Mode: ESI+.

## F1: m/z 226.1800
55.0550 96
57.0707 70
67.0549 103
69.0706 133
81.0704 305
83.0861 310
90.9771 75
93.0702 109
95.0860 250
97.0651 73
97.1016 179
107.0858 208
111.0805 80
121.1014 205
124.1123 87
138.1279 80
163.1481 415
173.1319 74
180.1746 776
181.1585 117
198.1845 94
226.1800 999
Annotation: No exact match. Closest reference: FA 13:1;O2 ([M+H-H2O]+ 227.1642), shifted by -0.9840 (+HN -O). That gives C13H24NO2+. Most simply O replaced by NH (such as acid to amide), position undetermined. The formula is firmer than the structure. Eluted at 260 s.
Peaks: 226.1800 precursor; 181.1585 C12H21O+; 180.1746 C12H22N+; 163.1481 C12H19+; 138.1279 C9H16N+; 124.1123 C8H14N+; 121.1014 C9H13+; 111.0805 C7H11O+; 107.0858 C8H11+; 97.1016 C7H13+; 97.0651 C6H9O+; 95.0860 C7H11+; 93.0702 C7H9+; 83.0861 C6H11+; 81.0704 C6H9+; 69.0706 C5H9+; 67.0549 C5H7+; 57.0707 C4H9+; 55.0550 C4H7+

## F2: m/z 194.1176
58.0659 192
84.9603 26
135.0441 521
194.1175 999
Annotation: Composition C11H16NO2+; not identified further. Eluted at 261 s.
Possible structures for C11H16NO2 [M]+ (probability): (4-carboxyphenyl)methyl-trimethylazanium, C[N+](C)(C)Cc1ccc(C(=O)O)cc1: 0.32; (3-carboxyphenyl)methyl-trimethylazanium, C[N+](C)(C)Cc1cccc(C(=O)O)c1: 0.05; other: 0.63
Peaks: 194.1175 precursor; 135.0441 C8H7O2+; 58.0659 C3H8N+

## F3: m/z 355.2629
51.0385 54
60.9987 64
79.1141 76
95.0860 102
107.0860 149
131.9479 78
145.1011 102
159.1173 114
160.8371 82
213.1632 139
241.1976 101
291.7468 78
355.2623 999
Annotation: Composition C24H35O2+; not identified further. Eluted at 258 s.
Possible structures (probability): Apocholic acid, CC(CCC(=O)O)C1CCC2=C3CCC4CC(O)CCC4(C)C3CC(O)C21C as [M+H-2H2O]+: 0.09; CC(C)(C)C=C1CC2(C)C(=CCC3C4CCC(=O)C4(C)CCC32)CC1=O as [M+H]+: 0.04; other: 0.87
Peaks: 355.2623 precursor; 213.1632 C16H21+; 159.1173 C12H15+; 145.1011 C11H13+; 107.0860 C8H11+; 95.0860 C7H11+

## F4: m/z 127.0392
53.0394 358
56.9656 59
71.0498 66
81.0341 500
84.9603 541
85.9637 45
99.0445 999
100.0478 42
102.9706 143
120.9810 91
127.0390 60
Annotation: Composition C6H7O3+; not identified further. Eluted at 265 s.
Peaks: 127.0390 precursor; 99.0445 C5H7O2+; 81.0341 C5H5O+; 71.0498 C4H7O+; 53.0394 C4H5+

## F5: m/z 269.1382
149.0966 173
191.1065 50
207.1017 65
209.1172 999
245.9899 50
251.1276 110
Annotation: Composition C14H21O5+; not identified further. Eluted at 263 s.
Peaks: 251.1276 C14H19O4+; 209.1172 C12H17O3+; 207.1017 C12H15O3+; 191.1065 C12H15O2+; 149.0966 C10H13O+

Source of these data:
Organism or sample type: Rattus norvegicus
MS platform: Q Exactive
Material: blood plasma
Strain: Sprague Dawley
Latitude and longitude as deposited: 42.06 N, 87.67 W
Extract: methanol-water methanol-water (4:1)
Treatment: prebiotic diet (GOS and polydextrose)
Sleep: ad libitum
Method: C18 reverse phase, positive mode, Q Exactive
Time: time point 4
Data set: ONR Primary - Stool and Plasma
Keywords: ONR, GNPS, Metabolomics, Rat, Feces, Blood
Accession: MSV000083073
